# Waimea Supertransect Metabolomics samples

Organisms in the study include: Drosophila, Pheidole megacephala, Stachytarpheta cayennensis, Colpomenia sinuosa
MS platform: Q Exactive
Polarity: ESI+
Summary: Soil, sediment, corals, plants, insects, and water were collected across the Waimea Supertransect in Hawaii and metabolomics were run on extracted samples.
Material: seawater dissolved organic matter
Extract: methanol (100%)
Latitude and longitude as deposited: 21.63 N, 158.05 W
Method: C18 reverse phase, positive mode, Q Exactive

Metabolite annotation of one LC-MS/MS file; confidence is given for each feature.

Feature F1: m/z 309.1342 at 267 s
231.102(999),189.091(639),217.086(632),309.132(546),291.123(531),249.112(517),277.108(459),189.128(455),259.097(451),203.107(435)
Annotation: Unknown.

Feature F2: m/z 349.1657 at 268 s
349.164(999) [C19H25O6+ precursor],317.139(474) [C18H21O5+ loss of CH4O],271.134(466) [C17H19O3+ loss of C2H6O3],229.123(461) [C15H17O2+],289.144(439) [C17H21O4+ loss of C2H4O2],331.155(369) [C19H23O5+ loss of H2O],215.107(341) [C14H15O2+],257.118(328) [C16H17O3+ loss of C3H8O3],243.138(316) [C16H19O2+],331.191(301)
Annotation: The ion is C19H25O6+.

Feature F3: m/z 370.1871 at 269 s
321.134(999) [C17H21O6+ loss of CH7NO],335.186(641),275.129(595) [C16H19O4+ loss of C2H9NO3],335.149(587) [C18H23O6+ loss of H2O + NH3],303.123(526) [C17H19O5+ loss of CH9NO2],353.160(519) [C18H25O7+ loss of NH3],261.113(512) [C15H17O4+],293.139(495) [C16H21O5+ loss of C2H7NO2],233.117(437) [C14H17O3+],215.107(415)
Annotation: C18H28NO7+; most likely C18H24O7 as [M+NH4]+. No structure assigned.

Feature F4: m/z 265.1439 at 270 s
99.045(999) [C5H7O2+],265.144(722) [C15H21O4+ precursor],219.138(491) [C14H19O2+ loss of CH2O2],205.123(464) [C13H17O2+ loss of C2H4O2],247.133(409) [C15H19O3+ loss of H2O],177.091(350) [C11H13O2+ loss of C4H8O2],205.086(315) [C12H13O3+ loss of C3H8O],233.118(288) [C14H17O3+ loss of CH4O],191.071(284) [C11H11O3+ loss of C4H10O],159.117(274) [C12H15+]
Annotation: The ion is C15H21O4+.

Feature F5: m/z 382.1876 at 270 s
117.055(999) [C5H9O3+],333.134(576) [C18H21O6+ loss of CH7NO],347.186(547),365.159(480) [C19H25O7+ loss of NH3],347.149(451) [C19H23O6+ loss of H2O + NH3],305.139(390) [C17H21O5+ loss of C2H7NO2],287.128(389) [C17H19O4+ loss of C2H9NO3],315.123(372) [C18H19O5+ loss of CH9NO2],287.165(348) [C18H23O3+ loss of CH5NO4],319.154(315) [C18H23O5+ loss of CH5NO2]
Annotation: C19H28NO7+; most likely C19H24O7 as [M+NH4]+. No structure assigned.

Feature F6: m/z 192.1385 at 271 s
192.139(999) [C12H18NO+ precursor],119.050(839) [C8H7O+ loss of C4H11N],100.076(175) [C5H10NO+ loss of C7H8],91.055(44) [C7H7+]
Annotation: [M+H]+ of C12H17NO: DEET, CCN(CC)C(=O)c1cccc(C)c1. Likely class: Benzene and substituted derivatives.
Chance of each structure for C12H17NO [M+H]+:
0.94 DEET, CCN(CC)C(=O)c1cccc(C)c1
0.06 something else

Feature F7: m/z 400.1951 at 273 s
351.144(999) [C18H23O7+ loss of CH7NO],305.139(763) [C17H21O5+ loss of C2H9NO3],333.134(693) [C18H21O6+ loss of CH9NO2],245.118(631),365.160(608) [C19H25O7+ loss of H2O + NH3],291.124(535) [C16H19O5+],273.113(516) [C16H17O4+],333.171(452),319.118(424) [C17H19O6+ loss of C2H11NO2],231.103(420)
Annotation: C19H30NO8+; most likely C19H26O8 as [M+NH4]+. No structure assigned.

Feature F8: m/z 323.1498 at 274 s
231.102(999) [C14H15O3+ loss of C3H8O3],263.129(900) [C15H19O4+ loss of C2H4O2],323.149(839) [C17H23O6+ precursor],245.117(819) [C15H17O3+ loss of C2H6O3],291.123(801) [C16H19O5+ loss of CH4O],203.107(729) [C13H15O2+],189.091(664) [C12H13O2+],217.123(595) [C14H17O2+],249.113(521) [C14H17O4+ loss of C3H6O2],175.112(494) [C12H15O+]
Annotation: The ion is C17H23O6+.

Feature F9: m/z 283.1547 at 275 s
233.118(999) [C14H17O3+ loss of CH6O2],251.128(773) [C14H19O4+ loss of CH4O],283.154(357) [C15H23O5+ precursor],205.123(339) [C13H17O2+ loss of C2H6O3],119.086(195) [C9H11+],191.070(186),191.107(185) [C12H15O2+ loss of C3H8O3],147.081(164) [C10H11O+],163.112(160) [C11H15O+],161.133(159) [C12H17+]
Annotation: C15H23O5+; most likely C15H22O5 as [M+H]+. No structure assigned.

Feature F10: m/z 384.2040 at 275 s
335.150(999) [C18H23O6+ loss of CH7NO],289.144(806) [C17H21O4+ loss of C2H9NO3],349.165(759) [C19H25O6+ loss of H2O + NH3],317.139(683) [C18H21O5+ loss of CH9NO2],367.176(520) [C19H27O7+ loss of NH3],229.123(515),275.128(515) [C16H19O4+],257.117(472) [C16H17O3+],307.155(465) [C17H23O5+ loss of C2H7NO2],349.203(379)
Annotation: C19H30NO7+; most likely C19H26O7 as [M+NH4]+. No structure assigned.

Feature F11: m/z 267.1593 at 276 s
235.133(999) [C14H19O3+ loss of CH4O],207.138(983) [C13H19O2+ loss of C2H4O2],267.160(937) [C15H23O4+ precursor],221.154(603) [C14H21O2+ loss of CH2O2],249.149(562) [C15H21O3+ loss of H2O],217.123(419) [C14H17O2+ loss of CH6O2],207.102(408) [C12H15O3+ loss of C3H8O],133.102(407) [C10H13+],165.091(380) [C10H13O2+],189.128(379) [C13H17O+ loss of C2H6O3]
Annotation: The ion is C15H23O4+.

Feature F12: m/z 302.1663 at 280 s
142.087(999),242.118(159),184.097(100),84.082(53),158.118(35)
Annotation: Not annotated.

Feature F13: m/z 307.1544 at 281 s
187.112(999) [C13H15O+],307.154(925) [C17H23O5+ precursor],275.128(846) [C16H19O4+ loss of CH4O],229.122(811) [C15H17O2+ loss of C2H6O3],247.134(804) [C15H19O3+ loss of C2H4O2],215.107(693) [C14H15O2+ loss of C3H8O3],247.097(690) [C14H15O4+ loss of C3H8O],275.092(578),173.096(568) [C12H13O+],187.076(531) [C12H11O2+]
Annotation: The ion is C17H23O5+.

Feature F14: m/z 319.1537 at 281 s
319.154(999) [C18H23O5+ precursor],259.134(540) [C16H19O3+ loss of C2H4O2],287.092(390),75.045(375) [C3H7O2+],301.144(367) [C18H21O4+ loss of H2O],287.129(340) [C17H19O4+ loss of CH4O],241.123(328) [C16H17O2+ loss of C2H6O3],199.112(314) [C14H15O+],259.098(295) [C15H15O4+ loss of C3H8O],227.107(269) [C15H15O2+ loss of C3H8O3]
Annotation: The ion is C18H23O5+.

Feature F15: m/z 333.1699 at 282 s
333.170(999) [C19H25O5+ precursor],273.149(451) [C17H21O3+ loss of C2H4O2],301.144(413) [C18H21O4+ loss of CH4O],315.160(375) [C19H23O4+ loss of H2O],273.113(360) [C16H17O4+ loss of C3H8O],255.139(340) [C17H19O2+ loss of C2H6O3],315.196(288),213.091(268) [C14H13O2+],241.123(266) [C16H17O2+ loss of C3H8O3],213.128(265) [C15H17O+]
Annotation: The ion is C19H25O5+.

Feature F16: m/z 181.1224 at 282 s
181.123(999) [C11H17O2+ precursor],135.117(237) [C10H15+ loss of CH2O2],163.112(200) [C11H15O+ loss of H2O],107.086(156) [C8H11+ loss of C3H6O2],121.102(125) [C9H13+ loss of C2H4O2],111.045(93) [C6H7O2+ loss of C5H10],95.086(86) [C7H11+ loss of C4H6O2],93.071(85) [C7H9+ loss of C4H8O2],145.101(78) [C11H13+ loss of 2 H2O],125.060(55) [C7H9O2+ loss of C4H8]
Annotation: Putatively Dihydroactinidiolide (C11H16O2, [M+H]+): CC1(C)CCCC2(C)OC(=O)C=C12 Regioisomers cannot be ruled out by MS2. Compound class: Organoheterocyclic compounds / Benzofurans.

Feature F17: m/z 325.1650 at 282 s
233.117(999) [C14H17O3+ loss of C3H8O3],219.102(891) [C13H15O3+],293.138(819) [C16H21O5+ loss of CH4O],215.107(734) [C14H15O2+],187.112(708) [C13H15O+],247.133(696) [C15H19O3+ loss of C2H6O3],173.096(555) [C12H13O+],265.145(548) [C15H21O4+ loss of C2H4O2],205.122(470) [C13H17O2+],81.071(468) [C6H9+]
Annotation: C17H25O6+; most likely C17H24O6 as [M+H]+. No structure assigned.

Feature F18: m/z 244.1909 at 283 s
212.165(999) [C12H22NO2+ loss of CH4O],149.133(301) [C11H17+ loss of C2H9NO3],166.159(241) [C11H20N+ loss of C2H6O3],167.143(148) [C11H19O+ loss of C2H7NO2],194.154(122) [C12H20NO+ loss of CH6O2],93.071(82) [C7H9+],83.086(80) [C6H11+],81.071(70) [C6H9+],159.117(65) [C12H15+ loss of CH11NO3],107.086(64) [C8H11+]
Annotation: C13H26NO3+; most likely C13H25NO3 as [M+H]+. No structure assigned. Likely class: Fatty Acyls.

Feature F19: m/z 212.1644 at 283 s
166.159(999) [C11H20N+ loss of CH2O2],212.165(939) [C12H22NO2+ precursor],149.133(661) [C11H17+ loss of CH5NO2],83.086(328) [C6H11+],81.071(280) [C6H9+],107.086(257) [C8H11+],167.143(257) [C11H19O+ loss of CH3NO],93.070(227) [C7H9+],114.092(215) [C6H12NO+ loss of C6H10O],194.154(198) [C12H20NO+ loss of H2O]
Annotation: The ion is C12H22NO2+. Possibly an in-source product of F18.

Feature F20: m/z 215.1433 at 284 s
215.144(999) [C15H19O+ precursor],197.133(150) [C15H17+ loss of H2O],173.097(147) [C12H13O+ loss of C3H6],173.133(124) [C13H17+ loss of C2H2O],183.044(99),182.109(90) [C14H14+•],145.102(86) [C11H13+ loss of C4H6O],157.102(66) [C12H13+ loss of C3H6O],81.071(62) [C6H9+],187.113(59) [C13H15O+ loss of C2H4]
Annotation: The ion is C15H19O+. Likely class: Prenol lipids.
